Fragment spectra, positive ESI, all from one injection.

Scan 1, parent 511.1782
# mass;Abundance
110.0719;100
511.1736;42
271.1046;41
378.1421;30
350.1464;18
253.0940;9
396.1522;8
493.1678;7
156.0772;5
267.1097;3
Ion C20H27N6O10+, likely [M+H]+ of C20H26N6O10; structure open. Likely class: Polypeptides. (p = 0.91). Retention 3.7 min.
Candidates, with the chance of each: 8% O=C(O)CCC(NC(=O)C1CCC(=O)N1)C(=O)NC(Cc1cnc[nH]1)C(=O)NC(CC(=O)O)C(=O)O as [M+H]+ (in silico) | 4% NC(CCC(=O)O)C(=O)NC(CCC(=O)O)C(=O)NC(Cc1cnc[nH]1)C(=O)NC(CC(=O)O)C(=O)O as [M+H-H2O]+ (in silico) | 88% something else

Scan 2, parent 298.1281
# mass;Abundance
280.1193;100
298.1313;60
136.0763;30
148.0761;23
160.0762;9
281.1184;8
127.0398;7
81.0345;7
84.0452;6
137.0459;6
The ion is C14H20NO6+. (p = 0.95). Retention 3.7 min.
Candidates, with the chance of each: 23% COc1ccc(C=NC2C(O)OC(CO)C(O)C2O)cc1 as [M+H]+ | 11% Oc1ccc(C(O)CNCC2(O)OCC(O)C(O)C2O)cc1 as [M+H-H2O]+ (in silico) | 66% something else

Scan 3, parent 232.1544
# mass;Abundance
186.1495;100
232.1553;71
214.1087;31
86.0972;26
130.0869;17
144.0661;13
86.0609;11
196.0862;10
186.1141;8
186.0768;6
Assigned ions: 186.1495 C10H20NO2+, 86.0972 C5H12N+. The ion is C11H22NO4+. Likely class: Carboxylic acids and derivatives. (p = 1.00). Retention 3.7 min.

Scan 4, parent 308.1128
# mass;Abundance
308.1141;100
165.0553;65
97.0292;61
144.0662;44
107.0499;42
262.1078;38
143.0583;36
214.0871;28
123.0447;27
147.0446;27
The ion is C15H18NO6+. Likely class: Carboxylic acids and derivatives. (p = 1.00). Retention 3.7 min.

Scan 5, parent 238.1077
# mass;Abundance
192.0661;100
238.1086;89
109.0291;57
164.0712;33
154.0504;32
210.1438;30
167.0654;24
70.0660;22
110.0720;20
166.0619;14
Assigned ions: 192.0661 C10H10NO3+, 164.0712 C9H10NO2+, 109.0291 C6H5O2+. The ion is C12H16NO4+. (p = 0.99). Retention 3.7 min.

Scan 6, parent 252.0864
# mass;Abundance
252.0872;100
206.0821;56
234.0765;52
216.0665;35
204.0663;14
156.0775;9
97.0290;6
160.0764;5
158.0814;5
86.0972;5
The ion is C12H14NO5+. (p = 1.00). Retention 3.7 min.

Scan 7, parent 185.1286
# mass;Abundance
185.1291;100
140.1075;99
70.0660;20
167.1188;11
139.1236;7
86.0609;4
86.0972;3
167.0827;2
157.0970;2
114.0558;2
Fragments: 167.1188 C9H15N2O+, 140.1075 C8H14NO+, 139.1236 C8H15N2+, 70.0660 C4H8N+. The ion is C9H17N2O2+. (p = 1.00). Retention 3.7 min.

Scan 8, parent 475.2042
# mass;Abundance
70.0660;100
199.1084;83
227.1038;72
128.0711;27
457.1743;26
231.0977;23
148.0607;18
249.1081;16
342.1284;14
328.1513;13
Ion C19H31N4O10+, likely [M+H]+ of C19H30N4O10; structure open. Likely class: Polypeptides. (p = 0.96). Retention 3.8 min.

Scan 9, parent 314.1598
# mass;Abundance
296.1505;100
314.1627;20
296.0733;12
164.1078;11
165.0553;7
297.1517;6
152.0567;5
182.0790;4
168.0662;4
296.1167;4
Tentative composition C15H24NO6+. (p = 0.56). Retention 3.8 min.

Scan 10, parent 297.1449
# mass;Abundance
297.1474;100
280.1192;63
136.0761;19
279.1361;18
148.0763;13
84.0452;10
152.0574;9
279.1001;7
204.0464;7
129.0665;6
Tentative composition C14H21N2O5+. (p = 0.84). Retention 3.8 min.

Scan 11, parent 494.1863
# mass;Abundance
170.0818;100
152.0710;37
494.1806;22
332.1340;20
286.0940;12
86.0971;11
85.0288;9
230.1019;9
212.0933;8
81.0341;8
Ion C20H32NO13+, likely [M+H]+ of C20H31NO13; structure open. (p = 0.96). Retention 3.8 min.

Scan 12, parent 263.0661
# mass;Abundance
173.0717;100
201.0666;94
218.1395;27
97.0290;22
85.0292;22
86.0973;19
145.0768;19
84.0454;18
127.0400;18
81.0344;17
The ion is C12H11N2O5+. (p = 0.98). Retention 3.8 min.

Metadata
Source given for the study: cereal vinegar sediment (food)
Mass spectrometer: Q Exactive HF-X
Run details: material: cereal vinegar sediment; extract: 80% methanol; method: positive mode, HSS T3, Q Exactive HF-X
Study: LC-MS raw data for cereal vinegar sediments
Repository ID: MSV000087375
